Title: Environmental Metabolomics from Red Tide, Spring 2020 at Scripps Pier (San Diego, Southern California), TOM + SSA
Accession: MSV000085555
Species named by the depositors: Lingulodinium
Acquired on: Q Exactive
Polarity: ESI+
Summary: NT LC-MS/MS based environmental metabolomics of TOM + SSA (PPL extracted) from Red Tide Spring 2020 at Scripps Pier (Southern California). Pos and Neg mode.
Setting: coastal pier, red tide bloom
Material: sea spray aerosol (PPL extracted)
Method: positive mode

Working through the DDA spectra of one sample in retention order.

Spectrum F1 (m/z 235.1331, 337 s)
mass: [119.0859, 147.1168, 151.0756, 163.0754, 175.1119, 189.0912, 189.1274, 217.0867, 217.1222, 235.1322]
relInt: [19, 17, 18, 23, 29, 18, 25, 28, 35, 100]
label: ["C9H11+", "C11H15+ (loss of C3H4O3)", "C9H11O2+ (loss of C5H8O)", "C10H11O2+ (loss of C4H8O)", "C12H15O+ (loss of C2H4O2)", "C12H13O2+ (loss of C2H6O)", "C13H17O+ (loss of CH2O2)", null, "C14H17O2+ (loss of H2O)", "C14H19O3+ precursor"]
Ion formula C14H19O3+; adduct and structure open.

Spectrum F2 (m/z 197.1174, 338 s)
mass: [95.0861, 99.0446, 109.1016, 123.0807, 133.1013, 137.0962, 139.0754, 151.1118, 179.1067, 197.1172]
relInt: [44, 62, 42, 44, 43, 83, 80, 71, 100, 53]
label: ["C7H11+", "C5H7O2+ (loss of C6H10O)", "C8H13+ (loss of C3H4O3)", null, "C10H13+ (loss of CH2O2 + H2O)", "C9H13O+ (loss of C2H4O2)", "C8H11O2+ (loss of C3H6O)", "C10H15O+ (loss of CH2O2)", "C11H15O2+ (loss of H2O)", "C11H17O3+ precursor"]
Likely formula C11H16O3 ([M+H]+, ion C11H17O3+).
Possible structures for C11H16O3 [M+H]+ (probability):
  0.19 Loliolide, CC1(C)CC(O)CC2(C)OC(=O)C=C12
  0.81 something else

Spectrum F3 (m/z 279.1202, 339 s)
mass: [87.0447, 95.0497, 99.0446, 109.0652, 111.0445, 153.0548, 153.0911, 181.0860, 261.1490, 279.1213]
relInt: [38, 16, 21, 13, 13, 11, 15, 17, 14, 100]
label: ["C4H7O2+", "C6H7O+", "C5H7O2+", "C7H9O+", "C6H7O2+", "C8H9O3+", "C9H13O2+", "C10H13O3+ (loss of C3H7NaO2)", null, "C13H20NaO5+ precursor"]
Ion formula C13H20NaO5+; adduct and structure open. Another ion of the same compound would help confirm this.

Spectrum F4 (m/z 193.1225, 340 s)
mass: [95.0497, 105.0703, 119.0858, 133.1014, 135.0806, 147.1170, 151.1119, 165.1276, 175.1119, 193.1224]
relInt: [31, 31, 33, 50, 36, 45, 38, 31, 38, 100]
label: ["C6H7O+ (loss of C6H10O)", "C8H9+ (loss of C4H8O2)", "C9H11+ (loss of C3H6O2)", "C10H13+ (loss of C2H4O2)", null, "C11H15+ (loss of CH2O2)", "C10H15O+ (loss of C2H2O)", "C11H17O+ (loss of CO)", "C12H15O+ (loss of H2O)", "C12H17O2+ precursor"]
Ion formula C12H17O2+; adduct and structure open.

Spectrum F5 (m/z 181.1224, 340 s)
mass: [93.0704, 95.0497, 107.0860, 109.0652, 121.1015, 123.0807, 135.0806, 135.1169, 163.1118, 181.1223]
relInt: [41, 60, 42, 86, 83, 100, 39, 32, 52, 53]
label: ["C7H9+ (loss of C4H8O2)", "C6H7O+ (loss of C5H10O)", "C8H11+ (loss of C3H6O2)", "C7H9O+ (loss of C4H8O)", null, null, null, "C10H15+ (loss of CH2O2)", "C11H15O+ (loss of H2O)", "C11H17O2+ precursor"]
Ion formula C11H17O2+; adduct and structure open.

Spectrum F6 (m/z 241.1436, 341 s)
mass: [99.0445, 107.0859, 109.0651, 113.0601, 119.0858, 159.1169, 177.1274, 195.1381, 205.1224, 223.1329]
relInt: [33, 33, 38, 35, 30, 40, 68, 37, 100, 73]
label: ["C5H7O2+", "C8H11+", "C7H9O+", "C6H9O2+", "C9H11+", "C12H15+ (loss of CH6O4)", "C12H17O+ (loss of CH2O2 + H2O)", "C12H19O2+ (loss of CH2O2)", "C13H17O2+ (loss of 2 H2O)", "C13H19O3+ (loss of H2O)"]
Ion formula C13H21O4+; adduct and structure open.

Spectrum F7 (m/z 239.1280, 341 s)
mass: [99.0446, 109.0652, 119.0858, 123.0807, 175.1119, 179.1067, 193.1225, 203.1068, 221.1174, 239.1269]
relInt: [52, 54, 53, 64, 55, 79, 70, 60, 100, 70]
label: ["C5H7O2+", "C7H9O+", "C9H11+", null, "C12H15O+ (loss of CH2O2 + H2O)", "C11H15O2+ (loss of C2H4O2)", "C12H17O2+ (loss of CH2O2)", "C13H15O2+ (loss of 2 H2O)", "C13H17O3+ (loss of H2O)", "C13H19O4+ precursor"]
Likely formula C13H18O4 ([M+H]+, ion C13H19O4+).

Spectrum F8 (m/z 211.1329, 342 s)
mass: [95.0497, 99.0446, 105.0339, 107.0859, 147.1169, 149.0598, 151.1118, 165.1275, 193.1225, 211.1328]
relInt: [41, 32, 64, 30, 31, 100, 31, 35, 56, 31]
label: ["C6H7O+", "C5H7O2+", "C7H5O+", "C8H11+", "C11H15+ (loss of CH2O2 + H2O)", "C9H9O2+ (loss of C3H10O)", "C10H15O+ (loss of C2H4O2)", "C11H17O+ (loss of CH2O2)", "C12H17O2+ (loss of H2O)", "C12H19O3+ precursor"]
Ion formula C12H19O3+; adduct and structure open.

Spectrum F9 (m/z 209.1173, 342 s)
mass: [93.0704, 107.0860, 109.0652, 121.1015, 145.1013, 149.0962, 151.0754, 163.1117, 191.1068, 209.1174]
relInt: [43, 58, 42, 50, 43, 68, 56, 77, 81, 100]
label: ["C7H9+", "C8H11+", "C7H9O+", null, "C11H13+ (loss of CH2O2 + H2O)", "C10H13O+ (loss of C2H4O2)", "C9H11O2+ (loss of C3H6O)", "C11H15O+ (loss of CH2O2)", "C12H15O2+ (loss of H2O)", "C12H17O3+ precursor"]
Ion formula C12H17O3+; adduct and structure open.

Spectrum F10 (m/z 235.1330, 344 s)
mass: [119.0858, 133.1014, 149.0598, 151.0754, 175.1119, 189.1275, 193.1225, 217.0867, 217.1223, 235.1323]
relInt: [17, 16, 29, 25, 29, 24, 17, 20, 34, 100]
label: ["C9H11+", "C10H13+", "C9H9O2+ (loss of C5H10O)", "C9H11O2+ (loss of C5H8O)", "C12H15O+ (loss of C2H4O2)", "C13H17O+ (loss of CH2O2)", "C12H17O2+ (loss of C2H2O)", null, "C14H17O2+ (loss of H2O)", "C14H19O3+ precursor"]
Ion formula C14H19O3+; adduct and structure open.

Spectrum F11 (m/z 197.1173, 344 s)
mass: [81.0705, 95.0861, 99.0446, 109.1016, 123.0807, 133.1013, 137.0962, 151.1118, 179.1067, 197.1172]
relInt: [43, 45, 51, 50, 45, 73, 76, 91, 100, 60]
label: ["C6H9+", "C7H11+", "C5H7O2+ (loss of C6H10O)", "C8H13+ (loss of C3H4O3)", null, "C10H13+ (loss of CH2O2 + H2O)", "C9H13O+ (loss of C2H4O2)", "C10H15O+ (loss of CH2O2)", "C11H15O2+ (loss of H2O)", "C11H17O3+ precursor"]
Likely formula C11H16O3 ([M+H]+, ion C11H17O3+).
Possible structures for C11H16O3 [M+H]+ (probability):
  0.19 Loliolide, CC1(C)CC(O)CC2(C)OC(=O)C=C12
  0.81 something else

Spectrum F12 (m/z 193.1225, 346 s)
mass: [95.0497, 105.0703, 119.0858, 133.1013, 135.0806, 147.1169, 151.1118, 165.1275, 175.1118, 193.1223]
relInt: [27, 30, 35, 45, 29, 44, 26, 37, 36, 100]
label: ["C6H7O+ (loss of C6H10O)", "C8H9+ (loss of C4H8O2)", "C9H11+ (loss of C3H6O2)", "C10H13+ (loss of C2H4O2)", null, "C11H15+ (loss of CH2O2)", "C10H15O+ (loss of C2H2O)", "C11H17O+ (loss of CO)", "C12H15O+ (loss of H2O)", "C12H17O2+ precursor"]
Ion formula C12H17O2+; adduct and structure open.

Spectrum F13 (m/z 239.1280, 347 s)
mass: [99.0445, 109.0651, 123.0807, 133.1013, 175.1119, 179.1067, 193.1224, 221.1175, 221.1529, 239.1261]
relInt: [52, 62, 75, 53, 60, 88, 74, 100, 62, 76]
label: ["C5H7O2+", "C7H9O+", null, "C10H13+", "C12H15O+ (loss of CH2O2 + H2O)", "C11H15O2+ (loss of C2H4O2)", "C12H17O2+ (loss of CH2O2)", "C13H17O3+ (loss of H2O)", null, "C13H19O4+ precursor"]
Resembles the [M+H-H2O]+ spectrum of artemisinin (CC1CCC2C(C)C(=O)OC3OC4(C)CCC1C32OO4, m/z 265.1434); the precursor differs by -C2H2. Ion formula C13H19O4+. The link is tentative.

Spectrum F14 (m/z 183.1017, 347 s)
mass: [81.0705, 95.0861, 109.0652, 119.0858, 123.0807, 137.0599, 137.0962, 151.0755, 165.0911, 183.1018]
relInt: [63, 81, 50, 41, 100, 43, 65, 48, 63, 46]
label: ["C6H9+", "C7H11+ (loss of C3H4O3)", "C7H9O+ (loss of C3H6O2)", "C9H11+ (loss of CH2O2 + H2O)", null, "C8H9O2+ (loss of C2H6O)", "C9H13O+ (loss of CH2O2)", "C9H11O2+ (loss of CH4O)", "C10H13O2+ (loss of H2O)", "C10H15O3+ precursor"]
Ion formula C10H15O3+; adduct and structure open.

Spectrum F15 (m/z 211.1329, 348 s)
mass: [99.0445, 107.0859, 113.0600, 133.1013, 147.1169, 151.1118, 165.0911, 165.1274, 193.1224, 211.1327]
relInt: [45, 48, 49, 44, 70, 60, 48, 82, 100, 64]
label: [null, "C8H11+", null, "C10H13+ (loss of C2H6O3)", "C11H15+ (loss of CH2O2 + H2O)", "C10H15O+ (loss of C2H4O2)", "C10H13O2+ (loss of C2H6O)", "C11H17O+ (loss of CH2O2)", "C12H17O2+ (loss of H2O)", "C12H19O3+ precursor"]
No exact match. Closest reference: Methyl jasmonate, CCC=CCC1C(=O)CCC1CC(=O)OC ([M+H]+ 225.1485), shifted by -14.0157 (-CH2). Formula C12H18O3, [M+H]+. The formula is firmer than the structure.

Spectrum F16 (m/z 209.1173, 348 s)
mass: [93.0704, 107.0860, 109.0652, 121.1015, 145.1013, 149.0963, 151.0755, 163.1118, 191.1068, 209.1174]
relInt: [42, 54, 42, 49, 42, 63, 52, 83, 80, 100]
label: ["C7H9+", "C8H11+", "C7H9O+", null, "C11H13+ (loss of CH2O2 + H2O)", "C10H13O+ (loss of C2H4O2)", "C9H11O2+ (loss of C3H6O)", "C11H15O+ (loss of CH2O2)", "C12H15O2+ (loss of H2O)", "C12H17O3+ precursor"]
Ion formula C12H17O3+; adduct and structure open.

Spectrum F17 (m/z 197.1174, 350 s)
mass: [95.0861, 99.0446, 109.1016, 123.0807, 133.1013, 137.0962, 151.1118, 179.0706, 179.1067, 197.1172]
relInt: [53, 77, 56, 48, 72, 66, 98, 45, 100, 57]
label: ["C7H11+", "C5H7O2+ (loss of C6H10O)", "C8H13+ (loss of C3H4O3)", null, "C10H13+ (loss of CH2O2 + H2O)", "C9H13O+ (loss of C2H4O2)", "C10H15O+ (loss of CH2O2)", null, "C11H15O2+ (loss of H2O)", "C11H17O3+ precursor"]
Ion formula C11H17O3+; adduct and structure open.

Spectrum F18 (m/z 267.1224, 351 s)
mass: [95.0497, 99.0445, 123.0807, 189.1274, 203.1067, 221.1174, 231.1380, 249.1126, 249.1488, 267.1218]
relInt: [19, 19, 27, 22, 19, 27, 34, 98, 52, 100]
label: ["C6H7O+", "C5H7O2+", null, "C13H17O+ (loss of CH2O4)", "C13H15O2+ (loss of CH2O2 + H2O)", "C13H17O3+ (loss of CH2O2)", null, "C14H17O4+ (loss of H2O)", null, "C14H19O5+ precursor"]
Ion formula C14H19O5+; adduct and structure open.

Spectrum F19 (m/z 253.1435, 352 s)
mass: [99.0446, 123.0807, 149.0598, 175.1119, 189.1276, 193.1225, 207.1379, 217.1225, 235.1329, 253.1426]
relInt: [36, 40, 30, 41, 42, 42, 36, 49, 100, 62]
label: ["C5H7O2+", null, "C9H9O2+", "C12H15O+ (loss of C2H6O3)", "C13H17O+ (loss of CH2O2 + H2O)", "C12H17O2+ (loss of C2H4O2)", "C13H19O2+ (loss of CH2O2)", "C14H17O2+ (loss of 2 H2O)", "C14H19O3+ (loss of H2O)", "C14H21O4+ precursor"]
Likely formula C14H20O4 ([M+H]+, ion C14H21O4+).

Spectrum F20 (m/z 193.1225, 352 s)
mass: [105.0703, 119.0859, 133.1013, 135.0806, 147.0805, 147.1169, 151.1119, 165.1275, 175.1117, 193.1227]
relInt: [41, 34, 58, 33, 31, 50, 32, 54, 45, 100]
label: ["C8H9+ (loss of C4H8O2)", "C9H11+ (loss of C3H6O2)", "C10H13+ (loss of C2H4O2)", null, "C10H11O+ (loss of C2H6O)", "C11H15+ (loss of CH2O2)", "C10H15O+ (loss of C2H2O)", "C11H17O+ (loss of CO)", "C12H15O+ (loss of H2O)", "C12H17O2+ precursor"]
Ion formula C12H17O2+; adduct and structure open.

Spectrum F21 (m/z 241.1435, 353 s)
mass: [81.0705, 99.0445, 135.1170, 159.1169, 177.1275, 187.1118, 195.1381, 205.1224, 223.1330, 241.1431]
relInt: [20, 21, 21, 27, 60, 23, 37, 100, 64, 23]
label: ["C6H9+", "C5H7O2+", "C10H15+", "C12H15+ (loss of CH6O4)", "C12H17O+ (loss of CH2O2 + H2O)", "C13H15O+ (loss of 3 H2O)", "C12H19O2+ (loss of CH2O2)", "C13H17O2+ (loss of 2 H2O)", "C13H19O3+ (loss of H2O)", "C13H21O4+ precursor"]
Ion formula C13H21O4+; adduct and structure open.

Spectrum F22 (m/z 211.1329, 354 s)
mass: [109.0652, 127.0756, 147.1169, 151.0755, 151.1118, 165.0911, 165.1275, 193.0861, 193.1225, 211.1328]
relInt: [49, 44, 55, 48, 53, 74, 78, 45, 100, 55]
label: ["C7H9O+", "C7H11O2+ (loss of C5H8O)", "C11H15+ (loss of CH2O2 + H2O)", "C9H11O2+ (loss of C3H8O)", "C10H15O+ (loss of C2H4O2)", "C10H13O2+ (loss of C2H6O)", "C11H17O+ (loss of CH2O2)", null, "C12H17O2+ (loss of H2O)", "C12H19O3+ precursor"]
Likely formula C12H18O3 ([M+H]+, ion C12H19O3+).

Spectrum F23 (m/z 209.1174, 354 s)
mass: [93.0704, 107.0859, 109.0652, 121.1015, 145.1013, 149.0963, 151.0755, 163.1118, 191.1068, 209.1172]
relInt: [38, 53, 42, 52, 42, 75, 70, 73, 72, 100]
label: ["C7H9+", "C8H11+", "C7H9O+", null, "C11H13+ (loss of CH2O2 + H2O)", "C10H13O+ (loss of C2H4O2)", "C9H11O2+ (loss of C3H6O)", "C11H15O+ (loss of CH2O2)", "C12H15O2+ (loss of H2O)", "C12H17O3+ precursor"]
Ion formula C12H17O3+; adduct and structure open.

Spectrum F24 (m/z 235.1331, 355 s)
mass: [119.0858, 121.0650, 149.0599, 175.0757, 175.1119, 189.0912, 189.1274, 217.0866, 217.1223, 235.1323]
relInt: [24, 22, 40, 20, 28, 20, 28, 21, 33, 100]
label: ["C9H11+", "C8H9O+", null, null, "C12H15O+ (loss of C2H4O2)", "C12H13O2+ (loss of C2H6O)", "C13H17O+ (loss of CH2O2)", null, "C14H17O2+ (loss of H2O)", "C14H19O3+ precursor"]
Level 3: related to the [M+H-H2O]+ ion of artemisinin, CC1CCC2C(C)C(=O)OC3OC4(C)CCC1C32OO4, with -CH2O (-30.0106 Da). That gives C14H19O3+. The link is tentative. May be an in-source fragment of F19.

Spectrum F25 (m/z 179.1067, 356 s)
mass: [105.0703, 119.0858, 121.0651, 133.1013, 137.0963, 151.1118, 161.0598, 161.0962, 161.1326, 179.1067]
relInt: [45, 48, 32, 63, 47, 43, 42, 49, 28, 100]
label: ["C8H9+ (loss of C3H6O2)", "C9H11+ (loss of C2H4O2)", "C8H9O+ (loss of C3H6O)", "C10H13+ (loss of CH2O2)", "C9H13O+ (loss of C2H2O)", "C10H15O+ (loss of CO)", null, "C11H13O+ (loss of H2O)", null, "C11H15O2+ precursor"]
Ion formula C11H15O2+; adduct and structure open. May be an in-source fragment.

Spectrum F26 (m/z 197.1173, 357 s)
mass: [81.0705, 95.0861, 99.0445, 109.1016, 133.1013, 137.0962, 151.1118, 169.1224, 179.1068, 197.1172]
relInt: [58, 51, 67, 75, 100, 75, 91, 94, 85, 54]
label: ["C6H9+", "C7H11+", "C5H7O2+ (loss of C6H10O)", "C8H13+ (loss of C3H4O3)", "C10H13+ (loss of CH2O2 + H2O)", "C9H13O+ (loss of C2H4O2)", "C10H15O+ (loss of CH2O2)", "C10H17O2+ (loss of CO)", "C11H15O2+ (loss of H2O)", "C11H17O3+ precursor"]
Ion formula C11H17O3+; adduct and structure open.

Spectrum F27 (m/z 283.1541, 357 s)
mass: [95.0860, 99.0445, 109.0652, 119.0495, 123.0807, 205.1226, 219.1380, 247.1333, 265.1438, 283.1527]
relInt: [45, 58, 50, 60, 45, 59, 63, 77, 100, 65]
No confident match or formula.

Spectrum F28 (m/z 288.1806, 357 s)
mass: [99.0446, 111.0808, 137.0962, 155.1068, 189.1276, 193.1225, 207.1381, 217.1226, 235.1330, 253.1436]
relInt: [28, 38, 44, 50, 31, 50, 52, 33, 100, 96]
label: ["C5H7O2+", "C7H11O+", "C9H13O+", "C9H15O2+", "C13H17O+ (loss of CH9NO4)", "C12H17O2+ (loss of C2H9NO3)", "C13H19O2+ (loss of CH7NO3)", "C14H17O2+ (loss of H9NO3)", "C14H19O3+ (loss of 2 H2O + NH3)", "C14H21O4+ (loss of H2O + NH3)"]
Likely formula C14H22O5 ([M+NH4]+, ion C14H26NO5+).

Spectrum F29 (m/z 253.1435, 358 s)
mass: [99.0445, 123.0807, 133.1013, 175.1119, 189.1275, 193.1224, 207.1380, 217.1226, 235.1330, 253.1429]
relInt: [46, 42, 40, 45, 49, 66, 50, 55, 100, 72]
label: ["C5H7O2+", null, "C10H13+", "C12H15O+ (loss of C2H6O3)", "C13H17O+ (loss of CH2O2 + H2O)", "C12H17O2+ (loss of C2H4O2)", "C13H19O2+ (loss of CH2O2)", "C14H17O2+ (loss of 2 H2O)", "C14H19O3+ (loss of H2O)", "C14H21O4+ precursor"]
Ion formula C14H21O4+; adduct and structure open.

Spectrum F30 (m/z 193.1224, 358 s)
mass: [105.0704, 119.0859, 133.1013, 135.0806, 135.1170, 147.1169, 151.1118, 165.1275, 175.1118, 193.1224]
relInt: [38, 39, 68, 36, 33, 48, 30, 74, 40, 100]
label: ["C8H9+ (loss of C4H8O2)", "C9H11+ (loss of C3H6O2)", "C10H13+ (loss of C2H4O2)", null, "C10H15+ (loss of C2H2O2)", "C11H15+ (loss of CH2O2)", "C10H15O+ (loss of C2H2O)", "C11H17O+ (loss of CO)", "C12H15O+ (loss of H2O)", "C12H17O2+ precursor"]
Ion formula C12H17O2+; adduct and structure open.

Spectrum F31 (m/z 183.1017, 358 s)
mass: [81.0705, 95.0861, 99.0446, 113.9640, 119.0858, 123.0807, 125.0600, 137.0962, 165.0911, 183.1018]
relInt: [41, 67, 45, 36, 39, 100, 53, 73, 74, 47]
label: ["C6H9+", "C7H11+ (loss of C3H4O3)", "C5H7O2+ (loss of C5H8O)", null, "C9H11+ (loss of CH2O2 + H2O)", null, "C7H9O2+ (loss of C3H6O)", "C9H13O+ (loss of CH2O2)", "C10H13O2+ (loss of H2O)", "C10H15O3+ precursor"]
Ion formula C10H15O3+; adduct and structure open.

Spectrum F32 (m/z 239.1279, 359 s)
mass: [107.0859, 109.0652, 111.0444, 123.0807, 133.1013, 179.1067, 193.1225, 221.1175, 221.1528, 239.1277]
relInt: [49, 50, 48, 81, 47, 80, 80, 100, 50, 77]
label: ["C8H11+", "C7H9O+", "C6H7O2+", null, "C10H13+", "C11H15O2+ (loss of C2H4O2)", "C12H17O2+ (loss of CH2O2)", "C13H17O3+ (loss of H2O)", null, "C13H19O4+ precursor"]
Ion formula C13H19O4+; adduct and structure open.

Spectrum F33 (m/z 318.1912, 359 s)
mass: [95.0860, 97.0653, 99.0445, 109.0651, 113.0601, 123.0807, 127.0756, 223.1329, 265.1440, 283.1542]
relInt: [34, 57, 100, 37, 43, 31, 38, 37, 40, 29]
label: ["C7H11+", "C6H9O+", "C5H7O2+", "C7H9O+", "C6H9O2+", null, "C7H11O2+", "C13H19O3+ (loss of C2H9NO3)", "C15H21O4+ (loss of 2 H2O + NH3)", "C15H23O5+ (loss of H2O + NH3)"]
Ion formula C15H28NO6+; adduct and structure open.

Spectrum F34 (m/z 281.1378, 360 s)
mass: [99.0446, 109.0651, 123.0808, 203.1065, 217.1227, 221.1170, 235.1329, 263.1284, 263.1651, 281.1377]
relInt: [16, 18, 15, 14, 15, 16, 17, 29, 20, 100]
label: ["C5H7O2+", "C7H9O+", null, "C13H15O2+ (loss of C2H6O3)", "C14H17O2+ (loss of CH2O2 + H2O)", "C13H17O3+ (loss of C2H4O2)", "C14H19O3+ (loss of CH2O2)", "C15H19O4+ (loss of H2O)", null, "C15H21O5+ precursor"]
Ion formula C15H21O5+; adduct and structure open.

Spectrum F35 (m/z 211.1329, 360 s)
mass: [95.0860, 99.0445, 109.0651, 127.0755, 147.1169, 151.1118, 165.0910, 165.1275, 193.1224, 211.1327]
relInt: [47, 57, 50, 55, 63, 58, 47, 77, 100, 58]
label: ["C7H11+", "C5H7O2+", "C7H9O+", "C7H11O2+ (loss of C5H8O)", "C11H15+ (loss of CH2O2 + H2O)", "C10H15O+ (loss of C2H4O2)", "C10H13O2+ (loss of C2H6O)", "C11H17O+ (loss of CH2O2)", "C12H17O2+ (loss of H2O)", "C12H19O3+ precursor"]
Likely formula C12H18O3 ([M+H]+, ion C12H19O3+).

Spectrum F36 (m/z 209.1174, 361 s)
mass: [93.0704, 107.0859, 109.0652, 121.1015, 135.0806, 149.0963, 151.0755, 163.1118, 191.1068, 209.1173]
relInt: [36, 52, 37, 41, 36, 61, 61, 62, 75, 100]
label: ["C7H9+", "C8H11+", "C7H9O+", null, null, "C10H13O+ (loss of C2H4O2)", "C9H11O2+ (loss of C3H6O)", "C11H15O+ (loss of CH2O2)", "C12H15O2+ (loss of H2O)", "C12H17O3+ precursor"]
Ion formula C12H17O3+; adduct and structure open.

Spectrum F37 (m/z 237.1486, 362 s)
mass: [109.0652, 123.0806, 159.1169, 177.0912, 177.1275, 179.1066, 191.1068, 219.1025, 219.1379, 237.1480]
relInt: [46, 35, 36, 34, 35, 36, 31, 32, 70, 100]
label: ["C7H9O+", null, "C12H15+ (loss of C2H6O3)", "C11H13O2+ (loss of C3H8O)", "C12H17O+ (loss of C2H4O2)", "C11H15O2+ (loss of C3H6O)", "C12H15O2+ (loss of C2H6O)", null, "C14H19O2+ (loss of H2O)", "C14H21O3+ precursor"]
Ion formula C14H21O3+; adduct and structure open.

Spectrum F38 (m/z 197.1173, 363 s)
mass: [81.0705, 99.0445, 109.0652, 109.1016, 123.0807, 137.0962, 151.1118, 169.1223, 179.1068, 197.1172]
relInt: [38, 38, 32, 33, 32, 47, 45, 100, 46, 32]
label: ["C6H9+", "C5H7O2+ (loss of C6H10O)", "C7H9O+ (loss of C4H8O2)", "C8H13+ (loss of C3H4O3)", null, "C9H13O+ (loss of C2H4O2)", "C10H15O+ (loss of CH2O2)", "C10H17O2+ (loss of CO)", "C11H15O2+ (loss of H2O)", "C11H17O3+ precursor"]
Ion formula C11H17O3+; adduct and structure open.
